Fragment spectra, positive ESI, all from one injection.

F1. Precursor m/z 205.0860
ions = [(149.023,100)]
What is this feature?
The ion is C12H13O3+. Retention time: 7.0 min. Collision energy 30.
Peak formulas, by exact mass: 149.023 = C8H5O3+ (loss of C4H8)

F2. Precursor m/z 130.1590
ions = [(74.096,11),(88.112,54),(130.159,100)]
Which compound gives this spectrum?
The ion is C8H20N+. Likely class: Organonitrogen compounds. Retention time: 7.1 min. Collision energy 30.
Peak formulas, by exact mass: 130.159 = C8H20N+ (precursor); 88.112 = C5H14N+ (loss of C3H6); 74.096 = C4H12N+ (loss of C4H8)

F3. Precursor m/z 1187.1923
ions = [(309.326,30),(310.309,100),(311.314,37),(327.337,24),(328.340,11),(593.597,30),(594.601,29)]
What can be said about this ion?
Unknown. Retention time: 7.1 min. Collision energy 30.

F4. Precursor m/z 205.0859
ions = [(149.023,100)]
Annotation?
The ion is C12H13O3+. Retention time: 7.1 min. Collision energy 30.
Peak formulas, by exact mass: 149.023 = C8H5O3+ (loss of C4H8)

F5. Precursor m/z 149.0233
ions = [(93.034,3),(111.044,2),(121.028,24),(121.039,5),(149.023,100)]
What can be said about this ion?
The ion is C8H5O3+. Retention time: 7.1 min. Collision energy 30.
Peak formulas, by exact mass: 149.023 = C8H5O3+ (precursor); 121.028 = C7H5O2+ (loss of CO); 93.034 = C6H5O+ (loss of C2O2)

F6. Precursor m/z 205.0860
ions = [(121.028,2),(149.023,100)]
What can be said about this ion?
The ion is C12H13O3+. Retention time: 7.1 min. Collision energy 30.
Peak formulas, by exact mass: 149.023 = C8H5O3+ (loss of C4H8)

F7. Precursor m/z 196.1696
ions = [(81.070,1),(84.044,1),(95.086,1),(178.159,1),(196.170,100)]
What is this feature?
The ion is C12H22NO+. Retention time: 7.1 min. Collision energy 30.
Peak formulas, by exact mass: 196.170 = C12H22NO+ (precursor); 178.159 = C12H20N+ (loss of H2O); 95.086 = C7H11+ (loss of C5H11NO); 84.044 = C4H6NO+ (loss of C8H16); 81.070 = C6H9+ (loss of C6H13NO)

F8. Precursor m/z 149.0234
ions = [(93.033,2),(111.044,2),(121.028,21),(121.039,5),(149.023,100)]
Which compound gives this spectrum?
The ion is C8H5O3+. Retention time: 7.1 min. Collision energy 30.
Peak formulas, by exact mass: 149.023 = C8H5O3+ (precursor); 121.028 = C7H5O2+ (loss of CO); 93.033 = C6H5O+ (loss of C2O2)

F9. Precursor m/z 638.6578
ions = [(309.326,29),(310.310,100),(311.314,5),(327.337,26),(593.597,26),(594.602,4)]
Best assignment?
Not annotated. Retention time: 7.1 min. Collision energy 30.

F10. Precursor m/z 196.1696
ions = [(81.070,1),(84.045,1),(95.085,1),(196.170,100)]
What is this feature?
The ion is C12H22NO+. Retention time: 7.1 min. Collision energy 30.
Peak formulas, by exact mass: 196.170 = C12H22NO+ (precursor); 95.085 = C7H11+ (loss of C5H11NO); 84.045 = C4H6NO+ (loss of C8H16); 81.070 = C6H9+ (loss of C6H13NO)

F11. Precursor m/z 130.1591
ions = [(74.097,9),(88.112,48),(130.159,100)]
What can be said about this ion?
The ion is C8H20N+. Likely class: Organonitrogen compounds. Retention time: 7.0 min. Collision energy 30.
Peak formulas, by exact mass: 130.159 = C8H20N+ (precursor); 88.112 = C5H14N+ (loss of C3H6); 74.097 = C4H12N+ (loss of C4H8)

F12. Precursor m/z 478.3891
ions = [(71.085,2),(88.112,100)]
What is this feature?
The ion is C29H52NO4+. Retention time: 7.0 min. Collision energy 30.
Peak formulas, by exact mass: 88.112 = C5H14N+

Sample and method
Organism or sample type: Homo sapiens
Mass spectrometer: Thermo Q Exactive HF hybrid Orbitrap
Run details: material: iPSC-derived cardiomyocytes; mass range: lowmz; time: 12 days; method: reversed phase C18, positive mode; treatment: fatty acid supplementation; genotype: wild type
Project: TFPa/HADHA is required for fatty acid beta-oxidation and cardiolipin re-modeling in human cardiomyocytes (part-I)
